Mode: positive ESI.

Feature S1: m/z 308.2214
55.002  0.03
55.055  0.03
57.071  0.07 <C4H9+>
60.045  0.04
67.055  0.03
68.038  0.03
69.071  0.06 <C5H9+>
71.086  0.24 <C5H11+>
80.050  0.06 <C5H6N+>
83.086  0.11 <C6H11+>
85.102  0.04 <C6H13+>
85.877  0.03
90.977  0.13
97.102  0.11 <C7H13+>
99.081  0.10 <C6H11O+>
107.086  0.08 <C8H11+>
109.101  0.07 <C8H13+>
125.096  0.14 <C8H13O+>
135.080  0.04 <C9H11O+>
138.128  0.06 <C9H16N+>
148.865  0.05
164.107  0.30 <C10H14NO+>
168.113  0.05
185.936  0.04
187.881  0.04
192.138  1.00 <C12H18NO+>
193.141  0.18
247.205  0.06 <C17H27O+ loss of CH3NO2>
264.879  0.04
268.300  0.10
272.073  0.04
290.211  0.47 <C18H28NO2+ loss of H2O>
291.214  0.15
293.210  0.05
308.221  0.18 <C18H30NO3+ precursor>
Interpretation: C18H30NO3+; most likely C18H29NO3 as [M+H]+. No structure assigned. Eluted at 313 s.

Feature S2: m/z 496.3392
57.071  0.01
60.081  0.06 <C3H10N+>
83.086  0.02
86.097  0.15 <C5H12N+>
87.100  0.01
89.060  0.02
104.107  0.79 <C5H14NO+>
105.111  0.03
114.901  0.01
125.000  0.08 <C2H6O4P+>
184.073  1.00 <C5H15NO4P+>
185.077  0.06
478.329  0.04 <C24H49NO6P+ loss of H2O>
496.340  0.03 <C24H51NO7P+ precursor>
Interpretation: Level 3: LPC 16:0 | C24H50NO7P | [M+H]+. Eluted at 322 s.

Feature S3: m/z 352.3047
56.060  0.03
57.071  0.18 <C4H9+>
59.061  0.10
64.023  0.04
71.084  0.04
71.086  0.24 <C5H11+>
72.946  0.03
80.948  0.03
85.102  0.29 <C6H13+>
89.060  1.00
90.063  0.08
90.903  0.04
90.977  0.04
106.853  0.03
107.071  0.05 <C4H11O3+>
117.092  0.04
133.086  0.41
177.112  0.06
195.122  0.32 <C8H19O5+>
196.126  0.05
229.216  0.05
335.278  0.35
336.282  0.05
Interpretation: C18H42NO5+; most likely C18H38O5 as [M+NH4]+. No structure assigned. Eluted at 324 s.
Possible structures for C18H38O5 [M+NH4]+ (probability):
0.37 2-[2-[2-(2-decoxyethoxy)ethoxy]ethoxy]ethanol, CCCCCCCCCCOCCOCCOCCOCCO
0.05 2-[2-[2-[2-(8-methylnonoxy)ethoxy]ethoxy]ethoxy]ethanol, CC(C)CCCCCCCOCCOCCOCCOCCO
0.58 not listed

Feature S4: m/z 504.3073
55.055  0.04 <C4H7+>
57.034  0.07 <C3H5O+>
67.055  0.22 <C5H7+>
69.071  0.09 <C5H9+>
79.055  0.11 <C6H7+>
81.070  0.34 <C6H9+>
83.086  0.07 <C6H11+>
91.055  0.09 <C7H7+>
91.887  0.06
91.889  0.06
93.070  0.25 <C7H9+>
95.086  0.26 <C7H11+>
97.102  0.04
105.070  0.08 <C8H9+>
107.086  0.09 <C8H11+>
109.101  0.14 <C8H13+>
117.070  0.03
119.086  0.06 <C9H11+>
121.101  0.09 <C9H13+>
121.106  0.03
131.086  0.06 <C10H11+>
135.116  0.03
145.101  0.05 <C11H13+>
159.117  0.04
178.801  0.03
247.893  0.03
271.196  0.03
332.294  0.03
347.983  0.03
363.289  1.00
364.292  0.32
365.296  0.03
479.141  0.03
494.125  0.03
Interpretation: Fragments are those of a lysophosphatidylethanolamine. Mass fits LPE 20:3, C25H46NO7P, as [M+H]+. Eluted at 310 s.

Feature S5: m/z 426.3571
55.055  0.02
57.034  0.02
57.071  0.02
60.082  0.12 <C3H10N+>
69.070  0.04
70.939  0.01
71.086  0.02
80.055  0.02
80.948  0.01
81.070  0.03
83.086  0.05 <C6H11+>
85.029  1.00 <C4H5O2+>
86.032  0.04
89.060  0.03
90.977  0.02
95.086  0.03
97.102  0.03
109.101  0.03
111.117  0.02
144.102  0.03
149.133  0.02
164.842  0.01
168.952  0.02
309.278  0.13 <C20H37O2+>
343.221  0.03
408.106  0.02
426.357  0.30 <C25H48NO4+ precursor>
Interpretation: Composition C25H48NO4+; not identified further. Eluted at 333 s.

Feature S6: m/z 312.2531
55.055  0.15 <C4H7+>
57.071  1.00 <C4H9+>
67.055  0.43 <C5H7+>
69.071  0.36 <C5H9+>
71.050  0.13 <C4H7O+>
71.086  0.20 <C5H11+>
79.055  0.10 <C6H7+>
81.070  0.45 <C6H9+>
83.086  0.18 <C6H11+>
85.065  0.19 <C5H9O+>
91.888  0.10
93.070  0.15 <C7H9+>
95.086  0.26 <C7H11+>
97.101  0.15 <C7H13+>
99.081  0.12 <C6H11O+>
107.086  0.14 <C8H11+>
109.101  0.40 <C8H13+>
121.101  0.22 <C9H13+>
123.080  0.10 <C8H11O+>
123.117  0.13 <C9H15+>
125.096  0.21 <C8H13O+>
127.112  0.31 <C8H15O+>
133.101  0.26 <C10H13+>
135.080  0.14 <C9H11O+>
135.117  0.10 <C10H15+>
137.096  0.16 <C9H13O+>
151.112  0.26 <C10H15O+>
154.122  0.14 <C9H16NO+>
168.138  0.15 <C10H18NO+>
169.122  0.35 <C10H17O2+>
179.143  0.29 <C12H19O+>
186.149  0.28 <C10H20NO2+>
187.132  0.26 <C10H19O3+>
193.159  0.13 <C13H21O+>
277.216  0.50 <C18H29O2+ loss of H2O + NH3>
295.226  0.22
Interpretation: Composition C18H34NO3+; not identified further. Eluted at 305 s.

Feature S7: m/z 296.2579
55.019  0.15 <C3H3O+>
55.055  0.22 <C4H7+>
57.071  0.47 <C4H9+>
67.055  0.59 <C5H7+>
69.071  0.60 <C5H9+>
71.086  0.24 <C5H11+>
79.055  0.26 <C6H7+>
81.070  0.90 <C6H9+>
83.086  0.71 <C6H11+>
93.070  0.61 <C7H9+>
95.086  0.99 <C7H11+>
97.102  0.30 <C7H13+>
107.086  0.59 <C8H11+>
109.101  0.49 <C8H13+>
111.081  0.12 <C7H11O+>
121.101  1.00 <C9H13+>
122.105  0.11
123.117  0.25 <C9H15+>
127.112  0.11 <C8H15O+>
135.117  0.88 <C10H15+>
136.120  0.11
137.132  0.18 <C10H17+>
141.127  0.12 <C9H17O+>
149.132  0.43 <C11H17+>
151.148  0.18 <C11H19+>
153.127  0.20 <C10H17O+>
161.132  0.11 <C12H17+>
163.148  0.15 <C12H19+>
167.143  0.32 <C11H19O+>
233.226  0.85 <C17H29+ loss of CH5NO2>
234.229  0.14
243.210  0.31 <C18H27+ loss of 2 H2O + NH3>
261.221  0.52 <C18H29O+ loss of H2O + NH3>
279.231  0.61 <C18H31O2+ loss of NH3>
280.235  0.15
296.258  0.38 <C18H34NO2+ precursor>
Interpretation: Composition C18H34NO2+; not identified further. Eluted at 327 s.

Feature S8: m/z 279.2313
55.055  0.09 <C4H7+>
57.071  0.05 <C4H9+>
67.055  0.70 <C5H7+>
68.058  0.04
69.071  0.21 <C5H9+>
79.055  0.08 <C6H7+>
81.070  1.00 <C6H9+>
82.074  0.06
83.086  0.13 <C6H11+>
93.070  0.15 <C7H9+>
95.086  0.97 <C7H11+>
96.089  0.05
97.102  0.13 <C7H13+>
107.086  0.14 <C8H11+>
109.101  0.45 <C8H13+>
119.086  0.06 <C9H11+>
121.101  0.17 <C9H13+>
123.081  0.05 <C8H11O+>
123.117  0.25 <C9H15+>
131.086  0.06 <C10H11+>
133.101  0.07 <C10H13+>
135.117  0.13 <C10H15+>
137.132  0.15 <C10H17+>
147.117  0.08 <C11H15+>
149.023  0.04
149.096  0.06 <C10H13O+>
149.132  0.08 <C11H17+>
151.148  0.05 <C11H19+>
159.117  0.07
161.132  0.05 <C12H17+>
173.132  0.09
219.057  0.05
245.226  0.08
261.221  0.05 <C18H29O+ loss of H2O>
263.236  0.08
279.232  0.21 <C18H31O2+ precursor>
Interpretation: Composition C18H31O2+; not identified further. Class: Fatty Acyls. Eluted at 325 s.

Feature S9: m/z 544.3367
55.055  0.03
57.034  0.03
57.071  0.04
67.055  0.04
69.071  0.06 <C5H9+>
71.074  0.02
71.086  0.02
79.055  0.01
81.070  0.06 <C6H9+>
83.086  0.06 <C6H11+>
85.102  0.01
86.097  0.42 <C5H12N+>
87.100  0.03
89.060  0.01
93.070  0.02
95.086  0.08 <C7H11+>
97.065  0.01
97.102  0.04 <C7H13+>
104.107  0.15 <C5H14NO+>
107.086  0.02
109.101  0.04
111.117  0.02
121.101  0.04 <C9H13+>
123.117  0.01
135.117  0.04
146.982  1.00 <C2H5NaO4P+>
147.985  0.02
149.132  0.02
184.073  0.19
207.998  0.03
339.289  0.25
340.292  0.06
361.270  0.02
485.263  0.17 <C23H43NaO7P+ loss of C3H9N>
486.267  0.06
544.337  0.07 <C26H52NNaO7P+ precursor>
Interpretation: Lipid LPC 18:1 (C26H52NO7P, [M+Na]+); chains and positions are not fixed. Eluted at 318 s.

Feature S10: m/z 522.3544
57.071  0.01
60.081  0.04 <C3H10N+>
61.088  0.01
71.086  0.02
83.086  0.01
86.097  0.15 <C5H12N+>
88.040  0.02
89.060  0.02
91.887  0.03
104.107  0.62 <C5H14NO+>
105.111  0.02
106.050  0.03
115.896  0.01
116.926  0.01
123.005  0.01
123.980  0.01
125.000  0.05 <C2H6O4P+>
133.086  0.01
146.027  0.03
155.010  0.02
184.073  1.00 <C5H15NO4P+>
185.077  0.04
228.062  0.01
262.996  0.01
270.794  0.01
275.203  0.01
307.150  0.01
339.289  0.08 <C21H39O3+>
443.378  0.02
504.346  0.02
522.354  0.03 <C26H53NO7P+ precursor>
Interpretation: Lipid: LPC 18:1 (C26H52NO7P, [M+H]+). Double-bond position and branching are not determined. Eluted at 331 s.

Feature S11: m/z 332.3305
58.066  0.20 <C3H8N+>
59.069  0.01
91.055  0.52 <C7H7+>
92.058  0.04
149.060  0.03
240.268  0.26 <C16H34N+ loss of C7H8>
241.272  0.05
332.331  1.00 <C23H42N+ precursor>
Interpretation: [M]+ of C23H42N: Benzyl-dimethyl-tetradecylammonium, CCCCCCCCCCCCCC[N+](C)(C)Cc1ccccc1, or an isomer much like it. Class: Benzene and substituted derivatives. Eluted at 333 s.
Possible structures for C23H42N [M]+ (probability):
0.97 Benzyl-dimethyl-tetradecylammonium, CCCCCCCCCCCCCC[N+](C)(C)Cc1ccccc1
0.03 not listed

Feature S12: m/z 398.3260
57.071  0.06 <C4H9+>
60.081  0.11 <C3H10N+>
62.960  0.05
71.086  0.08 <C5H11+>
76.930  0.05
85.029  1.00 <C4H5O2+>
85.102  0.07 <C6H13+>
91.886  0.08
91.889  0.14
111.044  0.09 <C6H7O2+>
129.055  0.12 <C6H9O3+>
144.102  0.06 <C7H14NO2+>
152.129  0.06
181.218  0.05
209.117  0.08 <C12H17O3+>
246.214  0.08
281.247  0.19 <C18H33O2+>
398.326  0.36 <C23H44NO4+ precursor>
Interpretation: Composition C23H44NO4+; not identified further. Eluted at 308 s.

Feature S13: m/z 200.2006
55.055  0.02 <C4H7+>
55.935  0.03
57.071  0.06 <C4H9+>
67.055  0.04 <C5H7+>
69.071  0.02 <C5H9+>
71.050  0.02 <C4H7O+>
71.086  0.02 <C5H11+>
72.938  0.01
74.061  0.03 <C3H8NO+>
81.070  0.06 <C6H9+>
85.065  0.02 <C5H9O+>
86.097  0.02 <C5H12N+>
88.076  0.18 <C4H10NO+>
88.969  0.02
90.948  0.02
90.977  0.02
95.086  0.04 <C7H11+>
102.092  0.09 <C5H12NO+ loss of C7H14>
115.979  0.03
116.107  0.02 <C6H14NO+ loss of C6H12>
119.086  0.01
121.101  0.02
128.143  0.13 <C8H18N+ loss of C4H8O>
128.951  0.15
131.974  0.10
132.970  0.03
135.945  0.05
146.961  0.04
147.117  0.02
149.985  0.02
155.974  0.02
158.961  0.03
159.969  0.04
165.127  0.02
177.980  0.02
200.201  1.00 <C12H26NO+ precursor>
Interpretation: C12H26NO+; most likely C12H25NO as [M+H]+. No structure assigned. Eluted at 310 s.

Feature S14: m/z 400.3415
57.071  0.01
60.082  0.12 <C3H10N+>
71.086  0.01
74.097  0.01
85.029  1.00 <C4H5O2+>
86.032  0.04
91.889  0.01
97.102  0.01
133.065  0.02
144.102  0.03
283.263  0.03
341.268  0.05
400.341  0.42 <C23H46NO4+ precursor>
Interpretation: Composition C23H46NO4+; not identified further. Class: Fatty Acyls. Eluted at 326 s.

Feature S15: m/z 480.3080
52.911  0.01
55.055  0.06 <C4H7+>
55.967  0.01
57.034  0.04 <C3H5O+>
57.071  0.05 <C4H9+>
67.055  0.07 <C5H7+>
69.071  0.08 <C5H9+>
71.086  0.04
79.055  0.02
80.910  0.01
81.070  0.10 <C6H9+>
83.086  0.12 <C6H11+>
85.065  0.02
85.102  0.02
91.876  0.01
93.070  0.03
95.086  0.11 <C7H11+>
96.055  0.01
97.065  0.02
97.102  0.06 <C7H13+>
107.086  0.03
109.101  0.06 <C8H13+>
111.117  0.03
121.101  0.09 <C9H13+>
123.117  0.03
135.117  0.06 <C10H15+>
149.132  0.02
217.845  0.02
265.252  0.02
308.294  0.02
339.289  1.00 <C21H39O3+>
340.292  0.28
341.296  0.03
360.910  0.02
407.707  0.01
475.525  0.01
Interpretation: lysophosphatidylethanolamine; LPE 18:1; C23H46NO7P; [M+H]+. Eluted at 318 s.

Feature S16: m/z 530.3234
55.055  0.06 <C4H7+>
57.034  0.06 <C3H5O+>
57.071  0.03
67.055  0.21 <C5H7+>
69.071  0.11 <C5H9+>
71.086  0.02
79.055  0.15 <C6H7+>
81.070  0.24 <C6H9+>
83.086  0.06 <C6H11+>
87.045  0.02
89.060  0.03
91.055  0.16 <C7H7+>
92.058  0.02
93.070  0.21 <C7H9+>
95.086  0.20 <C7H11+>
96.089  0.02
97.102  0.02
105.070  0.12 <C8H9+>
107.086  0.11 <C8H11+>
109.101  0.08 <C8H13+>
117.070  0.03
119.086  0.11 <C9H11+>
121.101  0.11 <C9H13+>
123.117  0.02
131.086  0.05 <C10H11+>
133.101  0.07 <C10H13+>
135.117  0.06 <C10H15+>
145.101  0.03
147.117  0.05 <C11H15+>
149.132  0.02
161.132  0.02
171.117  0.02
358.310  0.03
389.304  1.00
390.308  0.29
391.311  0.03
Interpretation: LPE 22:4, C27H48NO7P, [M+H]+; lysophosphatidylethanolamine by its class-specific fragments. Eluted at 322 s.

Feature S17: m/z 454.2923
54.937  0.02
55.055  0.03
57.034  0.05 <C3H5O+>
57.071  0.17 <C4H9+>
62.931  0.02
69.070  0.04
71.086  0.18 <C5H11+>
81.070  0.08 <C6H9+>
83.086  0.09 <C6H11+>
85.102  0.10 <C6H13+>
89.060  0.03
92.052  0.03
95.086  0.10 <C7H11+>
97.102  0.04 <C7H13+>
109.101  0.07 <C8H13+>
112.853  0.02
123.117  0.03
131.054  0.03
159.875  0.02
265.183  0.03
282.278  0.08
313.273  1.00 <C19H37O3+>
314.276  0.22
315.280  0.03
320.256  0.04
322.206  0.03
346.687  0.03
437.188  0.03
448.255  0.03
Interpretation: lysophosphatidylethanolamine; LPE 16:0; C21H44NO7P; [M+H]+. Eluted at 309 s.

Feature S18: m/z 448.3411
57.891  0.03
60.082  0.24 <C3H10N+>
67.055  0.13 <C5H7+>
69.071  0.08 <C5H9+>
79.055  0.06 <C6H7+>
81.071  0.16 <C6H9+>
83.108  0.03
85.029  1.00 <C4H5O2+>
86.032  0.04
89.060  0.06
91.055  0.06 <C7H7+>
93.070  0.13 <C7H9+>
95.086  0.13 <C7H11+>
107.029  0.03
107.086  0.10 <C8H11+>
109.101  0.06 <C8H13+>
112.916  0.03
119.086  0.08 <C9H11+>
121.102  0.08
131.086  0.04
133.086  0.04
133.101  0.04 <C10H13+>
135.117  0.07 <C10H15+>
140.068  0.03
144.102  0.05
152.171  0.03
157.049  0.05
177.113  0.04
214.229  0.04
381.707  0.03
448.341  0.36 <C27H46NO4+ precursor>
Interpretation: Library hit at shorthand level: CAR 20:4 | C27H45NO4 | [M+H]+. Eluted at 315 s.

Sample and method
Source: Homo sapiens
Mass spectrometer: Q Exactive
Study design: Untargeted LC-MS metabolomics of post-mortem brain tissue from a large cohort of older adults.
Material: brain tissue
Dataset: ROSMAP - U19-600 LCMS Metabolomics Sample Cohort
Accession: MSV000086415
